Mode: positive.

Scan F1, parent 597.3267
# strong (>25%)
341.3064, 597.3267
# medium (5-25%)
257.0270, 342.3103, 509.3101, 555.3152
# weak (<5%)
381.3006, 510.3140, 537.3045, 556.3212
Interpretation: Likely formula C29H50O11 ([M+Na]+, ion C29H50NaO11+). Likely class: Carboxylic acids and derivatives. RT = 549 s.
Ranked candidates for C29H50O11 [M+Na]+: CCCCCCCCCCCCCCCCCC(=O)OCC(O)COC(=O)C(OC(C)=O)C(OC(C)=O)C(=O)O, p=0.27; CCCCCCCCCCCCCCCCCC(=O)OCC(O)COC(=O)C(OC(C)=O)C(OCC=O)C(=O)O, p=0.10; CCCCCCCCCCCCCCCCCC(=O)OCC(CO)OC(=O)C(OC(C)=O)C(OC(C)=O)C(=O)O, p=0.06; something else, p=0.57
Peaks: m/z 257.0270 C8H10NaO8+; m/z 341.3064 C21H41O3+; m/z 381.3006 C23H41O4+; m/z 537.3045 C27H46NaO9+ loss of C2H4O2; m/z 555.3152 C27H48NaO10+ loss of C2H2O; m/z 597.3267 precursor

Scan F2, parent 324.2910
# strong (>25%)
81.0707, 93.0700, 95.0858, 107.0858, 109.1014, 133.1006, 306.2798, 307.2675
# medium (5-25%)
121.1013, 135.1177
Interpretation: Composition C20H38NO2+; not identified further. RT = 462 s.
Peaks: m/z 81.0707 C6H9+; m/z 93.0700 C7H9+; m/z 95.0858 C7H11+; m/z 107.0858 C8H11+; m/z 109.1014 C8H13+; m/z 121.1013 C9H13+; m/z 133.1006 C10H13+; m/z 135.1177 C10H15+; m/z 306.2798 C20H36NO+ loss of H2O

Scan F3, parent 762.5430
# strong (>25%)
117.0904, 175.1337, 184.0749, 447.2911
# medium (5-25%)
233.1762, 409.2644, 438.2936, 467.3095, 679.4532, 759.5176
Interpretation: [M+H]+ of PC O-36:7, C44H76NO7P (rule-based lipid annotation). RT = 636 s.
Peaks: m/z 117.0904 C6H13O2+; m/z 175.1337 C9H19O3+; m/z 233.1762 C12H25O4+; m/z 447.2911 C26H42NO3P+•

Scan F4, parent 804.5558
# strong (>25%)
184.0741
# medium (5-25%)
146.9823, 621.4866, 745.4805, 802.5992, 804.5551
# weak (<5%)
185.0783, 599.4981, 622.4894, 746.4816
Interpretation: Lipid PC 38:7 (C46H78NO8P, [M+H]+); chains and positions are not fixed. RT = 585 s.
Peaks: m/z 184.0741 C5H15NO4P+; m/z 621.4866 C34H70O7P+; m/z 745.4805 C43H70O8P+ loss of C3H9N; m/z 804.5551 precursor

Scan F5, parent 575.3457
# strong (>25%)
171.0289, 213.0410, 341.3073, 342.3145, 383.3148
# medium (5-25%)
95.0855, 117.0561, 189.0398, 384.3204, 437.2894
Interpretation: Likely formula C29H50O11 ([M+H]+, ion C29H51O11+). RT = 550 s.
Ranked candidates for C29H50O11 [M+H]+: CCCCCCCCCCCCCCCCCC(=O)OCC(O)COC(=O)C(OC(C)=O)C(OC(C)=O)C(=O)O, p=0.08; CCCCCCCCCCCCCCCCCC(=O)OCC(CO)OC(=O)C(OC(C)=O)C(OC(C)=O)C(=O)O, p=0.07; CCCCCCCCCCCCCCCCCC(=O)OCC(COC(C)=O)OC(=O)CC(O)(CC(=O)O)C(=O)O (in silico), p=0.04; CCCCCCCCCCCCCCCCCC(=O)OCC(COC(=O)CC(O)(CC(=O)O)C(=O)O)OC(C)=O (in silico), p=0.03; something else, p=0.78
Peaks: m/z 95.0855 C7H11+; m/z 171.0289 C7H7O5+; m/z 189.0398 C7H9O6+; m/z 341.3073 C21H41O3+; m/z 437.2894 C25H41O6+

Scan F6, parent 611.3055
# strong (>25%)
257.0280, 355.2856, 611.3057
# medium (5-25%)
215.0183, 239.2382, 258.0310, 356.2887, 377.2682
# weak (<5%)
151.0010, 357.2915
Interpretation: Likely formula C29H48O12 ([M+Na]+, ion C29H48NaO12+). RT = 537 s.
Ranked candidates for C29H48O12 [M+Na]+: CCCCCCCCCCCCCCCC(=O)OCC(COC(=O)C(OC(C)=O)C(OC(C)=O)C(=O)O)OC(C)=O (in silico), p=0.16; CCCCCCCCCCCCCCCC(=O)OC(COC(C)=O)COC(=O)C(OC(C)=O)C(OC(C)=O)C(=O)O (in silico), p=0.05; something else, p=0.79
Peaks: m/z 215.0183 C8H7O7+; m/z 239.2382 C16H31O+; m/z 257.0280 C8H10NaO8+; m/z 355.2856 C21H39O4+; m/z 611.3057 precursor

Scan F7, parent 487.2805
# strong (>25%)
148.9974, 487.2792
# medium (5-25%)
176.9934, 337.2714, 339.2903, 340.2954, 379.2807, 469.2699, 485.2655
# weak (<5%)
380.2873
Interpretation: Likely formula C23H45O7P ([M+Na]+, ion C23H45NaO7P+). RT = 481 s.
Ranked candidates for C23H45O7P [M+Na]+: CCCCCCCCC=CCCCCCCCC(=O)OCC(O)COP(=O)(O)OCC, p=0.45; CCCCCCCCC=CCCCCCCCC(=O)OCC(O)COP(=O)(OC)OC, p=0.25; something else, p=0.30
Peaks: m/z 148.9974 C2H7NaO4P+; m/z 176.9934 C3H7NaO5P+; m/z 337.2714 C19H38NaO3+; m/z 339.2903 C21H39O3+; m/z 469.2699 C23H43NaO6P+ loss of H2O; m/z 487.2792 precursor

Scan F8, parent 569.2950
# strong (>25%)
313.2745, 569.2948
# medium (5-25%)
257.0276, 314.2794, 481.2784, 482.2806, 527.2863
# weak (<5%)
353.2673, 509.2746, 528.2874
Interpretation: Likely formula C27H46O11 ([M+Na]+, ion C27H46NaO11+). Likely class: Carboxylic acids and derivatives. RT = 515 s.
Ranked candidates for C27H46O11 [M+Na]+: CCCCCCCCCCCCCCCC(=O)OCC(O)COC(=O)C(OC(C)=O)C(OC(C)=O)C(=O)O, p=0.46; CCCCCCCCCCCCCCCC(=O)OCC(CO)OC(=O)C(OC(C)=O)C(OC(C)=O)C(=O)O, p=0.11; something else, p=0.43
Peaks: m/z 257.0276 C8H10NaO8+; m/z 313.2745 C19H37O3+; m/z 353.2673 C19H38NaO4+; m/z 481.2784 C24H42NaO8+ loss of C3H4O3; m/z 509.2746 C25H42NaO9+ loss of C2H4O2; m/z 569.2948 precursor

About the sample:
Source given for the study: food metagenome
Acquired on: maXis
Extract: ethanol-water
Method: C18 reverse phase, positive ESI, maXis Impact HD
Material: food
Title: GFOP - Food - Plate1-26;28
